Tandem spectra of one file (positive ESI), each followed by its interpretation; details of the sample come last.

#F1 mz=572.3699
strong (>30%): 104.1082 [C5H14NO+] 184.0737 [C5H15NO4P+] 572.3709 [C30H55NO7P+ precursor]
medium (5-30%): 570.3582
weak (<5%): 86.0970 [C5H12N+] 125.0009 182.0278 185.0776 186.0794 190.1355 212.1490 215.1713 258.0754 258.1113 389.2967 449.1759 481.4882 554.3544
ID: Level 3: LPC 22:4 | C30H54NO7P | [M+H]+. The chain is known only by its carbons and double bonds. RT = 522 s

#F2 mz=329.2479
strong (>30%): 329.2478 [C22H33O2+ precursor]
medium (5-30%): 81.0698 [C6H9+] 93.0706 [C7H9+] 95.0867 [C7H11+] 109.1018 [C8H13+] 119.0854 [C9H11+] 121.1018 [C9H13+] 131.0857 [C10H11+] 133.1040 145.1014 [C11H13+] 159.1163 161.1320 173.1342 [C13H17+] 175.1482 [C13H19+] 215.1805 [C16H23+] 293.2275 [C22H29+ (2 H2O lost)] 311.2390 [C22H31O+ (H2O lost)] 313.2724
ID: Composition C22H33O2+; not identified further. RT = 612 s

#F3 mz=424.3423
strong (>30%): 424.3422 [C25H46NO4+ precursor]
medium (5-30%): 85.0295 [C4H5O2+]
weak (<5%): 81.0705 [C6H9+] 83.0858 [C6H11+] 95.0873 97.1024 [C7H13+] 109.1011 111.1169 133.1001 144.1016 147.1175 365.2696
ID: Composition C25H46NO4+; not identified further. Class: Fatty Acyls. RT = 511 s

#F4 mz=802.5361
strong (>30%): 184.0741
medium (5-30%): 86.0975 [C5H12N+] 125.0005 146.9826 [C2H5NaO4P+] 185.0771 619.4658 802.5362 [C44H78NNaO8P+ precursor]
weak (<5%): 313.2746 597.4892 601.5224 620.4698 621.4760 623.4992 624.5019 743.4646 744.4615 747.4844 800.5781
ID: Composition C44H78NNaO8P+; not identified further. RT = 593 s

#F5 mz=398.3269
strong (>30%): 398.3265 [C23H44NO4+ precursor]
medium (5-30%): 85.0294 [C4H5O2+]
weak (<5%): 86.0322 104.1085 [C5H14NO+] 119.0869 [C9H11+] 121.1028 [C9H13+] 136.9294 144.1010 163.1465 184.0732 210.9032 227.1269 237.2461 269.1799 289.1530 319.1980 339.2502 379.3082
ID: Composition C23H44NO4+; not identified further. RT = 496 s

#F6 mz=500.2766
strong (>30%): 359.2600 [C23H35O3+] 482.2653 500.2766 [C25H43NO7P+ precursor]
medium (5-30%): 93.0700 [C7H9+] 95.0872 121.0991 129.0547 [C6H9O3+] 129.0684 184.0712 185.1321 216.0641 [C5H15NO6P+] 267.2112 [C20H27+] 285.2195 328.2600 360.2615 438.2328 439.2290 483.2679
ID: The ion is best explained as C25H43NO7P+. RT = 463 s

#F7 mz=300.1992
strong (>30%): 163.1494 [C12H19+] 283.1732 [C16H27O2S+ (NH3 lost)]
medium (5-30%): 79.0551 [C6H7+] 81.0709 [C6H9+] 93.0709 [C7H9+] 107.0873 121.1010 [C9H13+] 123.1175 [C9H15+] 125.0608 [C7H9O2+] 135.0809 [C9H11O+] 139.0770 [C8H11O2+] 153.0929 164.1523 187.1492 [C14H19+] 205.1593 [C14H21O+ (C2H9NOS lost)] 223.1685 284.1768 300.1984 [C16H30NO2S+ precursor]
ID: Best ion formula, uncertain: C16H30NO2S+. RT = 393 s

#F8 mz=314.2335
strong (>30%): 85.0299 314.2322 [C17H32NO4+ precursor]
medium (5-30%): 77.0086 94.0350 95.0844 128.9924 144.1036 [C7H14NO2+] 145.0196 149.0591 151.0224 169.1028 [C13H13+] 182.9967 256.1176 257.0685 259.0803 275.0964 277.1386 298.0970
ID: Level 3: CAR 10:1 | C17H31NO4 | [M+H]+. RT = 355 s

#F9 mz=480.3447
strong (>30%): 104.1078 [C5H14NO+] 184.0739 [C5H15NO4P+] 480.3455 [C24H51NO6P+ precursor]
medium (5-30%): 86.0969 [C5H12N+] 125.0006 [C2H6O4P+] 181.0278 [C5H10O5P+] 240.1048 339.2891
weak (<5%): 105.1108 166.0643 [C5H13NO3P+] 183.0302 185.0776 224.1225 408.2215 419.2568 462.2892 464.3519 478.2950
ID: Ion C24H51NO6P+, likely [M+H]+ of C24H50NO6P; structure open. RT = 517 s

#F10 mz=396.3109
strong (>30%): 85.0292 [C4H5O2+] 396.3116 [C23H42NO4+ precursor]
weak (<5%): 81.0715 97.1047 109.1010 [C8H13+] 144.1025 [C7H14NO2+] 208.0438 222.0240 235.2158 236.2151 247.9069 319.1987 337.2039 338.9881 341.9923 379.3037 391.1913 394.2931
ID: Composition C23H42NO4+; not identified further. RT = 469 s

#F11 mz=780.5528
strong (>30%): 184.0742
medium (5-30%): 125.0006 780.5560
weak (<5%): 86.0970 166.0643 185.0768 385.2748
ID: Composition C42H80NNaO8P+; not identified further. Another ion of the same compound would help confirm this. RT = 579 s

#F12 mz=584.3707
strong (>30%): 104.1076 [C5H14NO+] 184.0731 [C9H12O4+•] 584.3710 [C31H55NO7P+ precursor]
medium (5-30%): 125.0001 [C2H6O4P+] 166.0635 [C5H13NO3P+]
weak (<5%): 79.0553 86.0993 87.1020 91.0548 [C7H7+] 105.1132 121.0640 144.0908 171.1167 174.1387 185.0750 365.2014 365.2399 473.2121
ID: Lipid: LPC 23:5 (C31H54NO7P, [M+H]+). RT = 484 s

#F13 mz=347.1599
strong (>30%): 212.0925 [C10H14NO4+] 216.1027 [C13H14NO2+] 217.0995 231.1168 233.1290 [C13H17N2O2+] 305.1527 [C16H21N2O4+ (C2H2O lost)] 315.1361 [C17H19N2O4+ (CH4O lost)] 329.1512 [C18H21N2O4+ (H2O lost)] 347.1619 [C18H23N2O5+ precursor]
medium (5-30%): 115.0394 [C5H7O3+] 136.0779 190.0886 203.1164 215.1224 222.0873 226.1056 269.1300 [C16H17N2O2+ (C2H6O3 lost)] 297.1274
ID: Ion C18H23N2O5+, likely [M+H]+ of C18H22N2O5; structure open. RT = 340 s

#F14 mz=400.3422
strong (>30%): 85.0292 [C4H5O2+] 400.3425 [C23H46NO4+ precursor]
weak (<5%): 86.0331 144.1025 [C7H14NO2+] 239.2377 341.2677 342.2744
ID: Composition C23H46NO4+; not identified further. RT = 529 s

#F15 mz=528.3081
strong (>30%): 387.2916 [C25H39O3+] 388.2925 510.2958 528.3072 [C27H47NO7P+ precursor]
medium (5-30%): 95.0861 [C7H11+] 121.1012 [C9H13+] 133.1023 [C10H13+] 145.1026 [C11H13+] 159.1197 173.0207 175.1461 270.2755 313.2522 356.2949 385.2745 469.2735 [C25H42O6P+ (C2H5NO lost)] 511.3018 526.3561
ID: LPE 22:5, C27H46NO7P, [M+H]+; lysophosphatidylethanolamine by its class-specific fragments. RT = 497 s

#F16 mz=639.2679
strong (>30%): 257.0686 [C14H11NO4+•] 275.0824 [C17H11N2O2+] 439.1635 [C25H22F3N2O2+]
medium (5-30%): 182.9974 183.1002 [C8H14F3O+] 188.1087 201.0118 [C7H3F2N2O3+] 219.0160 [C8H4F3NO3+•] 239.0646 240.0652 258.0756 [C12H11F3NO2+] 294.0970 [C12H15F3NO4+] 440.1702 441.1605 457.1770 458.1737 508.2328 542.0074
ID: Level 4: C35H37F3N2O6 | [M+H]+. RT = 357 s

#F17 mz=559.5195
strong (>30%): 263.2375 [C18H31O+] 280.2642 [C18H34NO+]
medium (5-30%): 81.0711 [C6H9+] 83.0868 [C6H11+] 95.0863 [C7H11+] 109.1020 [C8H13+] 165.1653 [C12H21+] 245.2269 [C18H29+] 264.2431 281.2673
weak (<5%): 97.1024 [C7H13+] 123.1178 [C9H15+] 128.1076 [C7H14NO+] 135.1176 142.1235 [C8H16NO+] 149.1334 [C11H17+] 156.1394 [C9H18NO+] 179.1799 [C13H23+]
ID: Composition C36H67N2O2+; not identified further. RT = 585 s

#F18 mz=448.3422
strong (>30%): 448.3419 [C27H46NO4+ precursor]
medium (5-30%): 85.0291 [C4H5O2+]
weak (<5%): 77.0374 91.0540 [C7H7+] 93.0716 95.0833 110.1053 121.1031 133.1014 [C10H13+] 135.1196 144.1027 [C7H14NO2+] 151.1488 [C11H19+] 158.0374 159.1126 161.1398 163.1174 290.1571 389.2688
ID: [M+H]+ of CAR 20:4, C27H45NO4 (rule-based lipid annotation). RT = 513 s

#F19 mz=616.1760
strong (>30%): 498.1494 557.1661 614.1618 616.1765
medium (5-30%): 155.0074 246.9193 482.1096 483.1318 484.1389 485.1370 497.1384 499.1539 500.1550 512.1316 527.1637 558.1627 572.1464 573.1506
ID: No annotation. RT = 460 s

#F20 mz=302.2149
strong (>30%): 165.1650 [C12H21+] 189.1630 207.1760 [C14H23O+ (C2H9NOS lost)] 285.1900 [C16H29O2S+ (NH3 lost)]
medium (5-30%): 81.0709 [C6H9+] 83.0846 95.0859 [C7H11+] 109.1016 [C8H13+] 123.1187 133.1018 [C10H13+] 149.1314 151.1110 163.1476 190.1653 208.1784 225.1857 [C14H25O2+ (C2H7NS lost)] 286.1931 302.2128
ID: Composition C16H32NO2S+; not identified further. RT = 416 s

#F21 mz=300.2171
strong (>30%): 128.0710 [C6H10NO2+] 300.2172 [C16H30NO4+ precursor]
medium (5-30%): 129.0741 142.0876 [C7H12NO2+] 188.0924 [C8H14NO4+]
weak (<5%): 83.0860 [C6H11+] 99.0460 100.0761 [C5H10NO+] 122.0697 123.1114 141.1297 193.0691 204.9321 243.0521 254.2114 261.0287 272.1495 282.1819
ID: Ion C16H30NO4+, likely [M+H]+ of C16H29NO4; structure open. RT = 349 s.
Chance of each structure for C16H29NO4 [M+H]+: 4-(2-ethylhexoxy)-4-oxo-2-pyrrolidin-1-ylbutanoic acid, CCCCC(CC)COC(=O)CC(C(=O)O)N1CCCC1, p=0.22 | CCCCC(CC)COC(=O)CCN1CCCC1C(=O)O (in silico), p=0.08 | something else, p=0.70

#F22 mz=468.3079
strong (>30%): 327.2895 468.3109 [C22H47NO7P+ precursor]
medium (5-30%): 155.0091 198.0534 [C5H13NO5P+] 296.2952 [C19H38NO+] 328.2917 407.2520 423.2904 [C21H44O6P+ (CH3NO lost)] 450.2961 451.2977 466.3270
weak (<5%): 104.1083 173.0206 329.3016 387.6660 408.2574 448.3160 465.3179
ID: Level 3: LPE 17:0 | C22H46NO7P | [M+H]+. RT = 522 s

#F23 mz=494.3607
strong (>30%): 184.0744 [C5H15NO4P+] 322.3472 [C22H44N+] 494.3625 [C25H53NO6P+ precursor]
medium (5-30%): 86.0978 [C5H12N+] 104.1092 209.1187 [C12H17O3+] 219.2126 [C16H27+] 323.3513 324.3551 340.3578 [C22H46NO+] 341.3593 355.3555 420.3277 [C22H47NO4P+ (C3H6O2 lost)] 434.3055 [C22H45NO5P+ (C3H8O lost)] 453.3322 454.3158 476.3529 [C25H51NO5P+ (H2O lost)] 478.3269
ID: Composition C25H53NO6P+; not identified further. RT = 609 s

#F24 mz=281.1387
strong (>30%): 135.0809 [C9H11O+]
medium (5-30%): 75.0459 81.0339 [C5H5O+] 83.0498 [C5H7O+] 85.0294 [C4H5O2+] 91.0378 107.0868 [C8H11+] 119.0852 129.0544 [C6H9O3+] 136.0826 147.0665 [C6H11O4+]
weak (<5%): 120.0886 130.0599 135.1185 178.0634 247.2078 248.0710 279.2344
ID: Composition C15H21O5+; not identified further. RT = 447 s.
Chance of each structure for C15H22O6 [M+H-H2O]+: Cc1ccc(C2OC(CO)C(O)C(C(O)CO)O2)cc1C, p=0.09 | Cc1ccc(C2OCC(O)C(C(O)C(O)CO)O2)c(C)c1, p=0.05 | something else, p=0.86

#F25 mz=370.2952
strong (>30%): 85.0292 [C4H5O2+] 370.2959 [C21H40NO4+ precursor]
weak (<5%): 97.0683 109.1023 [C8H13+] 113.0959 121.0997 129.0552 [C6H9O3+] 135.1193 144.1021 [C7H14NO2+] 147.0639 152.1422 157.0503 [C7H9O4+] 191.1806 [C14H23+] 209.1961 254.9965 263.2413 292.1038 311.2213
ID: Level 3: CAR 14:1 | C21H39NO4 | [M+H]+. RT = 455 s

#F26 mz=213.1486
strong (>30%): 111.0444 [C6H7O2+] 181.1229 [C11H17O2+ (CH4O lost)]
medium (5-30%): 84.9589 84.9744 95.0862 [C7H11+] 97.0645 [C6H9O+] 107.0865 [C8H11+] 125.0590 125.9896 129.9335 135.1174 [C10H15+ (C2H6O3 lost)] 163.1156 164.1179 182.1272 195.0707 198.0867 198.1212 213.1501 [C12H21O3+ precursor]
ID: Composition C12H21O3+; not identified further. RT = 450 s

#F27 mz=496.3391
strong (>30%): 104.1074 [C5H14NO+] 184.0745 [C5H15NO4P+] 496.3405 [C24H51NO7P+ precursor]
medium (5-30%): 105.1084 125.0017 185.0762 313.2694 355.3202 359.2048 371.2650 478.3246 484.3124
weak (<5%): 264.2886 327.6849 362.2573 473.7328 483.2171 494.3843
ID: Composition C24H51NO7P+; not identified further. RT = 563 s

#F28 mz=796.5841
strong (>30%): 184.0737 [C5H15NO4P+]
medium (5-30%): 86.0972 [C5H12N+] 125.0004 [C2H6O4P+] 146.9842 [C4H4O4P+] 796.5883 [C45H83NO8P+ precursor]
weak (<5%): 166.0627 185.0793 478.3332 502.3302 619.4725 [C34H68O7P+] 743.4426 779.4316 780.5479 781.5543 784.5591 792.5663 793.5750 794.5726
ID: Ion C45H83NO8P+, likely [M+H]+ of C45H82NO8P; structure open. Class: Glycerophospholipids. RT = 605 s

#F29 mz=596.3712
strong (>30%): 104.1079 [C5H14NO+] 184.0736 [C5H15NO4P+] 596.3730 [C32H55NO7P+ precursor]
medium (5-30%): 125.0009 [C2H6O4P+] 185.0764 578.3546
weak (<5%): 110.0698 174.8820 189.0722 254.9964 258.1148 [C15H16NO3+] 295.1485 391.1913 475.2130 492.2731 496.2481 519.3214 593.3841
ID: lysophosphatidylcholine; LPC 24:6; C32H54NO7P; [M+H]+. RT = 519 s

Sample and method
Species: Mus musculus
Mass spectrometer: maXis 4G
Preparation in this study: Plasma extracted with 100% methanol, lyophilized, resuspended in 50:50 methanol:water; undiluted and 10x dilution injected; LC-MS/MS on maXis 4G qTOF.
Dose: undiluted
Material: peripheral blood plasma
Extract: methanol
Setting: germ-free
Data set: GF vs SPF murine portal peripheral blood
